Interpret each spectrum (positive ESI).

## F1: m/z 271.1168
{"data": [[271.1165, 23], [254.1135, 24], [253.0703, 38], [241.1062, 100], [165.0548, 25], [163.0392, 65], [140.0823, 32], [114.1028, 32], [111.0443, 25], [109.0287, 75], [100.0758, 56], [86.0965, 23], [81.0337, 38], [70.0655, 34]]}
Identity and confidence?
Composition C12H16N4NaO2+; not identified further. This ion alone may not settle the call. It comes off at 0.4 min.
Fragment ions: m/z 70.0655 C4H8N+; m/z 81.0337 C5H5O+; m/z 86.0965 C5H12N+; m/z 100.0758 C5H10NO+; m/z 109.0287 C6H5O2+; m/z 111.0443 C6H7O2+; m/z 114.1028 C5H12N3+; m/z 140.0823 C6H10N3O+; m/z 165.0548 C10H8NNa+•; m/z 241.1062 C11H14N4NaO+; m/z 254.1135 C12H15N4NaO+•; m/z 271.1165 C12H16N4NaO2+ precursor

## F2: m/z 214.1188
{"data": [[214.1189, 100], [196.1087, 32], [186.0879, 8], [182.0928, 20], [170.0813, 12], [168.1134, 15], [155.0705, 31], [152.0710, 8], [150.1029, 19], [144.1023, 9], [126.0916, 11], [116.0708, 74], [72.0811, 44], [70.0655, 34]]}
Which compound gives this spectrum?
Ion C9H16N3O3+, likely [M+H]+ of C9H15N3O3; structure open. It comes off at 0.4 min.
Candidates for C9H15N3O3 [M+H]+, with the chance of each: CC(C)C(NC(=O)C=CC(=N)N)C(=O)O (in silico): 10%; other: 90%
Fragment ions: m/z 70.0655 C4H8N+; m/z 72.0811 C4H10N+; m/z 116.0708 C5H10NO2+; m/z 126.0916 C7H12NO+; m/z 144.1023 C7H14NO2+; m/z 150.1029 C8H12N3+; m/z 152.0710 C8H10NO2+; m/z 155.0705 C8H11O3+; m/z 168.1134 C8H14N3O+; m/z 170.0813 C8H12NO3+; m/z 182.0928 C8H12N3O2+; m/z 186.0879 C7H12N3O3+; m/z 196.1087 C9H14N3O2+; m/z 214.1189 C9H16N3O3+ precursor

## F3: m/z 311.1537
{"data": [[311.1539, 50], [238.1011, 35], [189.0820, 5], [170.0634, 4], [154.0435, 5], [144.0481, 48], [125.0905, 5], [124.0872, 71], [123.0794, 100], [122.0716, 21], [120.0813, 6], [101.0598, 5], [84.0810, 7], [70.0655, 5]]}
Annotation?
Formula C14H22N4O2S ([M+H]+), rings plus double bonds: 6. No structure assigned. It comes off at 0.5 min.
Fragment ions: m/z 70.0655 C4H8N+; m/z 84.0810 C5H10N+; m/z 101.0598 C5H9O2+; m/z 120.0813 C8H10N+; m/z 122.0716 C6H8N3+; m/z 123.0794 C6H9N3+•; m/z 124.0872 C6H10N3+; m/z 144.0481 C6H10NOS+; m/z 154.0435 C6H8N3S+; m/z 170.0634 C8H12NOS+; m/z 238.1011 C11H16N3OS+; m/z 311.1539 C14H23N4O2S+ precursor

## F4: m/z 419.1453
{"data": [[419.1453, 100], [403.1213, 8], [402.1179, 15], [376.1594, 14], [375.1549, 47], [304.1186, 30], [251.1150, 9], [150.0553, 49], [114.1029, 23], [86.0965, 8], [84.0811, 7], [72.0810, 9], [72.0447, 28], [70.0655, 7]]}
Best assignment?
The ion is best explained as C20H23N2O8+. It comes off at 0.6 min.
Fragment ions: m/z 70.0655 C4H8N+; m/z 72.0447 C3H6NO+; m/z 72.0810 C4H10N+; m/z 84.0811 C5H10N+; m/z 86.0965 C5H12N+; m/z 150.0553 C8H8NO2+; m/z 251.1150 C13H17NO4+•; m/z 304.1186 C16H18NO5+; m/z 375.1549 C19H23N2O6+; m/z 402.1179 C20H20NO8+; m/z 419.1453 C20H23N2O8+ precursor

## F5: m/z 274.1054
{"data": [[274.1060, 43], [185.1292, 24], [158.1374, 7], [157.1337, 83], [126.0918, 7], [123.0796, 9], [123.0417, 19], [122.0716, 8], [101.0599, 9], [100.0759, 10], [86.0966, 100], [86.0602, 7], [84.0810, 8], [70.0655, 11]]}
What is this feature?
Composition C13H17NNaO4+; not identified further. This ion alone may not settle the call. It comes off at 0.6 min.
Fragment ions: m/z 70.0655 C4H8N+; m/z 84.0810 C5H10N+; m/z 86.0602 C4H8NO+; m/z 86.0966 C5H12N+; m/z 100.0759 C5H10NO+; m/z 101.0599 C5H9O2+; m/z 123.0417 C5H8NaO2+; m/z 126.0918 C7H12NO+; m/z 274.1060 C13H17NNaO4+ precursor

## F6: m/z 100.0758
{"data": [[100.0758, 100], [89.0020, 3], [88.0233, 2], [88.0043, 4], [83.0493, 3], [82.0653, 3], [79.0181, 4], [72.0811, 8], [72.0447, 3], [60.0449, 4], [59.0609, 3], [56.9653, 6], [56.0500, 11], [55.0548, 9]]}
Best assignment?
Composition C5H10NO+; not identified further. It comes off at 0.6 min.
Fragment ions: m/z 55.0548 C4H7+; m/z 56.0500 C3H6N+; m/z 60.0449 C2H6NO+; m/z 72.0447 C3H6NO+; m/z 72.0811 C4H10N+; m/z 82.0653 C5H8N+; m/z 83.0493 C5H7O+; m/z 100.0758 C5H10NO+ precursor

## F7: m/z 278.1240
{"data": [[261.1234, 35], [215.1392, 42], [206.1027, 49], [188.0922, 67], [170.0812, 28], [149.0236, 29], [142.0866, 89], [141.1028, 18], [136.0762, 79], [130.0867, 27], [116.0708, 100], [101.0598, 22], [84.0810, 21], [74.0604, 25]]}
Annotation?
Ion C11H20NO7+, likely [M+H]+ of C11H19NO7; structure open. It comes off at 0.6 min.
Fragment ions: m/z 74.0604 C3H8NO+; m/z 84.0810 C5H10N+; m/z 101.0598 C5H9O2+; m/z 116.0708 C5H10NO2+; m/z 130.0867 C6H12NO2+; m/z 136.0762 C8H10NO+; m/z 142.0866 C7H12NO2+; m/z 149.0236 C8H5O3+; m/z 170.0812 C8H12NO3+; m/z 188.0922 C8H14NO4+; m/z 206.1027 C8H16NO5+

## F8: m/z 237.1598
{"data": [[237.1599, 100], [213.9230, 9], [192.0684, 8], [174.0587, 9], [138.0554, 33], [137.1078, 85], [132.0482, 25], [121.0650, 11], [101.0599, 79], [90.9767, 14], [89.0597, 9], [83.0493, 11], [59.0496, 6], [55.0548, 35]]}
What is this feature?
Composition C13H21N2O2+; not identified further. It comes off at 0.8 min.
Fragment ions: m/z 55.0548 C4H7+; m/z 59.0496 C3H7O+; m/z 83.0493 C5H7O+; m/z 101.0599 C5H9O2+; m/z 121.0650 C8H9O+; m/z 137.1078 C8H13N2+; m/z 138.0554 C7H8NO2+; m/z 237.1599 C13H21N2O2+ precursor

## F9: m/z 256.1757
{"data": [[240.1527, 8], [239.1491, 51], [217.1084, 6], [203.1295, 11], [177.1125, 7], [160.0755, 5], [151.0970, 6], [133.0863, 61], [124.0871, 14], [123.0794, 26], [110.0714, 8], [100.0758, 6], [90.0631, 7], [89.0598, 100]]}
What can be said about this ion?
Composition C10H26NO6+; not identified further. This ion alone may not settle the call. It comes off at 0.9 min.
Fragment ions: m/z 89.0598 C4H9O2+; m/z 133.0863 C6H13O3+; m/z 151.0970 C6H15O4+; m/z 177.1125 C8H17O4+; m/z 239.1491 C10H23O6+

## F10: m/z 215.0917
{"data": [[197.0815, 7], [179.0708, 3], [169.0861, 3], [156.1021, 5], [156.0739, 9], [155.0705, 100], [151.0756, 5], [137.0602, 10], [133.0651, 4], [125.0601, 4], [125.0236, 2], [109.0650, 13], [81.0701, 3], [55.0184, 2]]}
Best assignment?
Ion C10H15O5+, likely [M+H]+ of C10H14O5; structure open. It comes off at 1.3 min.
Fragment ions: m/z 109.0650 C7H9O+; m/z 125.0601 C7H9O2+; m/z 137.0602 C8H9O2+; m/z 151.0756 C9H11O2+; m/z 155.0705 C8H11O3+; m/z 197.0815 C10H13O4+

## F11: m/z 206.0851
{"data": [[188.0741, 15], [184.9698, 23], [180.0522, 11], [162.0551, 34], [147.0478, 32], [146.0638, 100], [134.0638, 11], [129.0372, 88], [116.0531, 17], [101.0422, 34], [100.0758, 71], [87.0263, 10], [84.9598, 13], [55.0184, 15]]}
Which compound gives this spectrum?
Ion C8H16NO3S+, likely [M+H]+ of C8H15NO3S; structure open. Likely class: Carboxylic acids and derivatives. It comes off at 1.4 min.
Candidates for C8H15NO3S [M+H]+, with the chance of each: 3-[(2R)-2-acetamidopropyl]sulfanylpropanoic acid, CC(=O)NC(C)CSCCC(=O)O: 12%; 3-(3-acetamidopropylsulfanyl)propanoic acid, CC(=O)NCCCSCCC(=O)O: 8%; other: 80%
Fragment ions: m/z 55.0184 C3H3O+; m/z 87.0263 C4H7S+; m/z 100.0758 C5H10NO+; m/z 101.0422 C5H9S+; m/z 116.0531 C5H10NS+; m/z 129.0372 C6H9OS+; m/z 134.0638 C5H12NOS+; m/z 146.0638 C6H12NOS+; m/z 147.0478 C6H11O2S+; m/z 188.0741 C8H14NO2S+

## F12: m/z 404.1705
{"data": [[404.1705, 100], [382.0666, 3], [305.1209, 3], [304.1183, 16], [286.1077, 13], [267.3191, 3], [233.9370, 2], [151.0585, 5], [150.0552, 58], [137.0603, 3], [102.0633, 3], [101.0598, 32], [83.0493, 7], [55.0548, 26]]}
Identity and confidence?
Ion formula probably C21H26NO7+. It comes off at 1.5 min.
Fragment ions: m/z 55.0548 C4H7+; m/z 83.0493 C5H7O+; m/z 101.0598 C5H9O2+; m/z 137.0603 C8H9O2+; m/z 150.0552 C8H8NO2+; m/z 286.1077 C16H16NO4+; m/z 304.1183 C16H18NO5+; m/z 404.1705 C21H26NO7+ precursor

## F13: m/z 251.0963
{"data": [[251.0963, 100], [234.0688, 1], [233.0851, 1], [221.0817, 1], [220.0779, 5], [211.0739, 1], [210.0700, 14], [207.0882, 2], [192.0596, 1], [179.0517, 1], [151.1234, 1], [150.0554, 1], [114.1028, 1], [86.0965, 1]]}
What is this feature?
Composition C11H15N4OS+; not identified further. It comes off at 2.1 min.
Fragment ions: m/z 86.0965 C5H12N+; m/z 114.1028 C5H12N3+; m/z 192.0596 C9H10N3S+; m/z 210.0700 C9H12N3OS+; m/z 220.0779 C10H12N4S+•; m/z 251.0963 C11H15N4OS+ precursor

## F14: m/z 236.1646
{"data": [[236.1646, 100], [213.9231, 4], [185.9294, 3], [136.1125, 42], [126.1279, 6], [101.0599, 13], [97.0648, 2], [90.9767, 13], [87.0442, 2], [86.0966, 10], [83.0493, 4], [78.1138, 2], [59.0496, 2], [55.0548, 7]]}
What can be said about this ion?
Composition C14H22NO2+; not identified further. It comes off at 2.2 min.
Fragment ions: m/z 55.0548 C4H7+; m/z 59.0496 C3H7O+; m/z 83.0493 C5H7O+; m/z 86.0966 C5H12N+; m/z 87.0442 C4H7O2+; m/z 97.0648 C6H9O+; m/z 101.0599 C5H9O2+; m/z 126.1279 C8H16N+; m/z 136.1125 C9H14N+; m/z 236.1646 C14H22NO2+ precursor

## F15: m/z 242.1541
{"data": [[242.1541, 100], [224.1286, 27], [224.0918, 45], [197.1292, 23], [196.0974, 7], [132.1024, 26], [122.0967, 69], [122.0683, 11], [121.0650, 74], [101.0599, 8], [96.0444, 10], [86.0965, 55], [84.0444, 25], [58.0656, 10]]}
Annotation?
Composition C16H20NO+; not identified further. It comes off at 2.3 min.
Fragment ions: m/z 58.0656 C3H8N+; m/z 84.0444 C4H6NO+; m/z 86.0965 C5H12N+; m/z 96.0444 C5H6NO+; m/z 121.0650 C8H9O+; m/z 122.0967 C8H12N+; m/z 242.1541 C16H20NO+ precursor

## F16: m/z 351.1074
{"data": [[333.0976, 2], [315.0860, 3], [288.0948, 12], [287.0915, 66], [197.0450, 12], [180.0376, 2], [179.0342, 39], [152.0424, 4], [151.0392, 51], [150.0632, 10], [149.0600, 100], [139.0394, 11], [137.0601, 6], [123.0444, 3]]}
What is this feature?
Ion formula probably C17H19O8+. It comes off at 2.5 min.
Fragment ions: m/z 137.0601 C8H9O2+; m/z 139.0394 C7H7O3+; m/z 149.0600 C9H9O2+; m/z 151.0392 C8H7O3+; m/z 179.0342 C9H7O4+; m/z 197.0450 C9H9O5+; m/z 287.0915 C16H15O5+

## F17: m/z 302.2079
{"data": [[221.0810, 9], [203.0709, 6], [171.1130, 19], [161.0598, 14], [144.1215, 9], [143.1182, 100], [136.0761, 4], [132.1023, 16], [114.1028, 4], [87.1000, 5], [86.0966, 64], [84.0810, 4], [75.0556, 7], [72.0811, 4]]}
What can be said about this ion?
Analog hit: ValylIsoleucine | CCC(C)C(NC(=O)C(N)C(C)C)C(=O)O | [M+H]+ | delta +71.0371 | +C3H5NO. Formula C14H27N3O4, [M+H]+. The formula is firmer than the structure. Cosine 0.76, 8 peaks. It comes off at 2.5 min.
Fragment ions: m/z 72.0811 C4H10N+; m/z 84.0810 C5H10N+; m/z 86.0966 C5H12N+; m/z 132.1023 C6H14NO2+; m/z 143.1182 C7H15N2O+

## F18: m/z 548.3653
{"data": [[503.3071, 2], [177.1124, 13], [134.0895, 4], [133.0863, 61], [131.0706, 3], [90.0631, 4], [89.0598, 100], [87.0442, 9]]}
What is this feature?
Ion C24H54NO12+, likely [M+NH4]+ of C24H50O12; structure open. Likely class: Organooxygen compounds. It comes off at 2.7 min.
Candidates for C24H50O12 [M+NH4]+, with the chance of each: CCOCCOCCOCCOCCOCCOCCOCCOCCOCCOCCOCCO (in silico): 13%; other: 87%
Fragment ions: m/z 87.0442 C4H7O2+; m/z 89.0598 C4H9O2+; m/z 133.0863 C6H13O3+; m/z 177.1124 C8H17O4+

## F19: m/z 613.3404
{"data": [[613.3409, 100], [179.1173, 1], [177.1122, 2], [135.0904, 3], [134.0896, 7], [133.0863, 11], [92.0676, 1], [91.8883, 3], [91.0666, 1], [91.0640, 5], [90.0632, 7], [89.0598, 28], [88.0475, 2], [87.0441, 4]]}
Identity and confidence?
C26H54O14, seen as [M+Na]+; assigned to HO-PEG13-OH, OCCOCCOCCOCCOCCOCCOCCOCCOCCOCCOCCOCCOCCO. This ion alone may not settle the call. It comes off at 2.8 min.
Fragment ions: m/z 87.0441 C4H7O2+; m/z 89.0598 C4H9O2+; m/z 133.0863 C6H13O3+; m/z 177.1122 C8H17O4+; m/z 613.3409 C26H54NaO14+ precursor

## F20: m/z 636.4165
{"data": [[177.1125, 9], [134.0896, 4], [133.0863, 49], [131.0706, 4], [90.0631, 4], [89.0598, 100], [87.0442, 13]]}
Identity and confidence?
Ion C28H62NO14+, likely [M+NH4]+ of C28H58O14; structure open. Likely class: Organooxygen compounds. It comes off at 2.8 min.
Candidates for C28H58O14 [M+NH4]+, with the chance of each: CCOCCOCCOCCOCCOCCOCCOCCOCCOCCOCCOCCOCCOCCO: 19%; OCCOCCOCCOCCOCCOCCOCCCCOCCOCCOCCOCCOCCOCCO (in silico): 13%; other: 68%
Fragment ions: m/z 87.0442 C4H7O2+; m/z 89.0598 C4H9O2+; m/z 133.0863 C6H13O3+; m/z 177.1125 C8H17O4+

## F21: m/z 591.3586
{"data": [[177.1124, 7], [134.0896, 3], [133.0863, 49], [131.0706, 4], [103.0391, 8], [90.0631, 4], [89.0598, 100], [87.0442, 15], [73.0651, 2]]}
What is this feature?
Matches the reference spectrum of HO-PEG13-OH. Formula C26H54O14, ion [M+H]+, structure C(O)COCCOCCOCCOCCOCCOCCOCCOCCOCCOCCOCCOCCO. It comes off at 2.8 min.
Fragment ions: m/z 87.0442 C4H7O2+; m/z 89.0598 C4H9O2+; m/z 131.0706 C6H11O3+; m/z 133.0863 C6H13O3+; m/z 177.1124 C8H17O4+

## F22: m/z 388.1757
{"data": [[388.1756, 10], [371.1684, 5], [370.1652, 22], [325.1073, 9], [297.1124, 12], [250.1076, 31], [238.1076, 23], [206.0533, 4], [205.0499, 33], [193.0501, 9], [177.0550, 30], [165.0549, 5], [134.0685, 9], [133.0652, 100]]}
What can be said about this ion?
Ion formula probably C21H26NO6+. It comes off at 3.3 min.
Fragment ions: m/z 133.0652 C9H9O+; m/z 165.0549 C9H9O3+; m/z 177.0550 C10H9O3+; m/z 193.0501 C10H9O4+; m/z 205.0499 C11H9O4+; m/z 238.1076 C12H16NO4+; m/z 250.1076 C13H16NO4+; m/z 297.1124 C18H17O4+; m/z 325.1073 C19H17O5+; m/z 370.1652 C21H24NO5+; m/z 388.1756 C21H26NO6+ precursor

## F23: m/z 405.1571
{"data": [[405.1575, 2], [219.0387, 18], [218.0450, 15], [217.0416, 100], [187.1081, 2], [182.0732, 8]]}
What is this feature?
Ion C21H26ClN2O4+, likely [M+H]+ of C21H25ClN2O4; structure open. Likely class: Benzene and substituted derivatives. It comes off at 3.4 min.
Candidates for C21H25ClN2O4 [M+H]+, with the chance of each: O=C(O)COCCN1CCN(C(c2ccc(Cl)cc2)c2cccc(O)c2)CC1 (in silico): 14%; O=C(O)COCCN1CCN(C(c2ccccc2)c2ccc(Cl)c(O)c2)CC1 (in silico): 8%; other: 78%
Fragment ions: m/z 182.0732 C10H13ClN+; m/z 217.0416 C13H10ClO+; m/z 405.1575 C21H26ClN2O4+ precursor

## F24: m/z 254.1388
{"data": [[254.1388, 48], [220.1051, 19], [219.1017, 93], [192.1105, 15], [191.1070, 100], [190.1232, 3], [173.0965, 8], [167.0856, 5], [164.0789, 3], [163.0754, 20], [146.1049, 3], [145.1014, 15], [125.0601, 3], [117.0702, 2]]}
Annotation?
C13H16O4, seen as [M+NH4]+; assigned to Ibuprofen carboxy acid, CC(Cc1ccc(C(C)C(=O)O)cc1)C(=O)O. Likely class: Phenylpropanoic acids. It comes off at 3.5 min.
Candidates for C13H16O4 [M+NH4]+, with the chance of each: Ibuprofen carboxy acid, CC(Cc1ccc(C(C)C(=O)O)cc1)C(=O)O: 92%; other: 8%
Fragment ions: m/z 145.1014 C11H13+; m/z 163.0754 C10H11O2+; m/z 173.0965 C12H13O+; m/z 191.1070 C12H15O2+; m/z 219.1017 C13H15O3+; m/z 254.1388 C13H20NO4+ precursor

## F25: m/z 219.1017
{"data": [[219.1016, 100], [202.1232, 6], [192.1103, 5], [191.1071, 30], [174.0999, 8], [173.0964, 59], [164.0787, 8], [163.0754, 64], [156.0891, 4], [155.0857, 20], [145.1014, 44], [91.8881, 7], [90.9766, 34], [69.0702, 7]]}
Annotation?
Composition C13H15O3+; not identified further. Likely class: Phenylpropanoic acids. It comes off at 3.5 min.
Fragment ions: m/z 69.0702 C5H9+; m/z 145.1014 C11H13+; m/z 155.0857 C12H11+; m/z 163.0754 C10H11O2+; m/z 173.0964 C12H13O+; m/z 191.1071 C12H15O2+; m/z 219.1016 C13H15O3+ precursor

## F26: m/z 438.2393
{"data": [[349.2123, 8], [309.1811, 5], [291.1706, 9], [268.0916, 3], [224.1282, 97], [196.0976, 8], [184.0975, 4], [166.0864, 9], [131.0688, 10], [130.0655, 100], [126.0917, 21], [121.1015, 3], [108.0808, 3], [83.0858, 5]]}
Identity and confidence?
Composition C25H32N3O4+; not identified further. It comes off at 3.7 min.
Fragment ions: m/z 83.0858 C6H11+; m/z 126.0917 C7H12NO+; m/z 130.0655 C9H8N+; m/z 166.0864 C9H12NO2+; m/z 196.0976 C10H14NO3+; m/z 224.1282 C12H18NO3+; m/z 291.1706 C16H23N2O3+; m/z 309.1811 C16H25N2O4+; m/z 349.2123 C19H29N2O4+

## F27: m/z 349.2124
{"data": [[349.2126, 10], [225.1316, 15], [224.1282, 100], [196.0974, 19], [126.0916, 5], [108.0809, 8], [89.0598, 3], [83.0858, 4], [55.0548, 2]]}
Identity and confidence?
Ion formula probably C19H29N2O4+. This ion alone may not settle the call. It comes off at 3.7 min.
Fragment ions: m/z 108.0809 C7H10N+; m/z 126.0916 C7H12NO+; m/z 196.0974 C10H14NO3+; m/z 224.1282 C12H18NO3+; m/z 349.2126 C19H29N2O4+ precursor

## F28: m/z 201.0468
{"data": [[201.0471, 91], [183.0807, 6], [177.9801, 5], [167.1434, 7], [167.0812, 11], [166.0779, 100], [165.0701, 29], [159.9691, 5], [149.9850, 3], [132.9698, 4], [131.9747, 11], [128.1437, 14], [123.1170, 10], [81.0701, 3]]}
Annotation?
Composition C13H10Cl+; not identified further. It comes off at 3.8 min.
Candidates for C13H11ClO [M+H-H2O]+, with the chance of each: 4-Chlorobenzhydrol, OC(c1ccccc1)c1ccc(Cl)cc1: 30%; (2-chlorophenyl)(phenyl)methanol, OC(c1ccccc1)c1ccccc1Cl: 16%; (3-chlorophenyl)-phenylmethanol, OC(c1ccccc1)c1cccc(Cl)c1: 4%; other: 50%
Fragment ions: m/z 165.0701 C13H9+; m/z 166.0779 C13H10+•; m/z 201.0471 C13H10Cl+ precursor

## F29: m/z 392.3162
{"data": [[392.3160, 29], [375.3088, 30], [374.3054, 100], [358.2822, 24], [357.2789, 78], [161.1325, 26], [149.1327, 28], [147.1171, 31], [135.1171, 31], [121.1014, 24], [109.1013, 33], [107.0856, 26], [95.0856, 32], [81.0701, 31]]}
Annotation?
Composition C24H42NO3+; not identified further. It comes off at 3.9 min.
Fragment ions: m/z 81.0701 C6H9+; m/z 95.0856 C7H11+; m/z 107.0856 C8H11+; m/z 109.1013 C8H13+; m/z 121.1014 C9H13+; m/z 135.1171 C10H15+; m/z 147.1171 C11H15+; m/z 149.1327 C11H17+; m/z 161.1325 C12H17+; m/z 357.2789 C24H37O2+; m/z 374.3054 C24H40NO2+; m/z 392.3160 C24H42NO3+ precursor

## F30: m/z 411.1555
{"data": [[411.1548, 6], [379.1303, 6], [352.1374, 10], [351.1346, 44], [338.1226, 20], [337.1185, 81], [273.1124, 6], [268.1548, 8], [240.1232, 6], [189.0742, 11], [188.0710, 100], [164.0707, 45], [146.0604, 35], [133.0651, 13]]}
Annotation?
Composition C22H23N2O6+; not identified further. It comes off at 3.9 min.
Fragment ions: m/z 133.0651 C9H9O+; m/z 146.0604 C9H8NO+; m/z 164.0707 C9H10NO2+; m/z 188.0710 C11H10NO2+; m/z 240.1232 C12H18NO4+; m/z 273.1124 C16H17O4+; m/z 337.1185 C19H17N2O4+; m/z 351.1346 C20H19N2O4+; m/z 379.1303 C21H19N2O5+; m/z 411.1548 C22H23N2O6+ precursor

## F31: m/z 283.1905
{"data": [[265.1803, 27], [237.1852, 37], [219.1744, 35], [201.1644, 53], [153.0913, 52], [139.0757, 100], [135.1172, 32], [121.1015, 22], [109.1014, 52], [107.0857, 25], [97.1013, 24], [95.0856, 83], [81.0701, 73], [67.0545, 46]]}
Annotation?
Composition C16H27O4+; not identified further. It comes off at 4.0 min.
Fragment ions: m/z 67.0545 C5H7+; m/z 81.0701 C6H9+; m/z 95.0856 C7H11+; m/z 97.1013 C7H13+; m/z 107.0857 C8H11+; m/z 109.1014 C8H13+; m/z 121.1015 C9H13+; m/z 135.1172 C10H15+; m/z 139.0757 C8H11O2+; m/z 153.0913 C9H13O2+; m/z 201.1644 C15H21+; m/z 219.1744 C15H23O+; m/z 237.1852 C15H25O2+; m/z 265.1803 C16H25O3+

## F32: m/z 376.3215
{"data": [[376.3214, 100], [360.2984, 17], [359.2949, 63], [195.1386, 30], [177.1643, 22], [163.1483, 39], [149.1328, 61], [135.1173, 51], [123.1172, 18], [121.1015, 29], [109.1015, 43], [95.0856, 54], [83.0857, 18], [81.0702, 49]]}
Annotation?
Composition C24H42NO2+; not identified further. Likely class: Steroids and steroid derivatives. It comes off at 4.2 min.
Fragment ions: m/z 81.0702 C6H9+; m/z 83.0857 C6H11+; m/z 95.0856 C7H11+; m/z 109.1015 C8H13+; m/z 121.1015 C9H13+; m/z 123.1172 C9H15+; m/z 135.1173 C10H15+; m/z 149.1328 C11H17+; m/z 163.1483 C12H19+; m/z 177.1643 C13H21+; m/z 195.1386 C12H19O2+; m/z 359.2949 C24H39O2+; m/z 376.3214 C24H42NO2+ precursor

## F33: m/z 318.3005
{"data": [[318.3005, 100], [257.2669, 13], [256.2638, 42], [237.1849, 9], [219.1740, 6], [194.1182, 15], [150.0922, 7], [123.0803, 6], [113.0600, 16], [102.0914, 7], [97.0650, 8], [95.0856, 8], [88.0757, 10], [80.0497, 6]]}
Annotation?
Composition C18H40NO3+; not identified further. It comes off at 4.2 min.
Fragment ions: m/z 80.0497 C5H6N+; m/z 88.0757 C4H10NO+; m/z 95.0856 C7H11+; m/z 97.0650 C6H9O+; m/z 102.0914 C5H12NO+; m/z 113.0600 C6H9O2+; m/z 123.0803 C8H11O+; m/z 256.2638 C16H34NO+; m/z 318.3005 C18H40NO3+ precursor
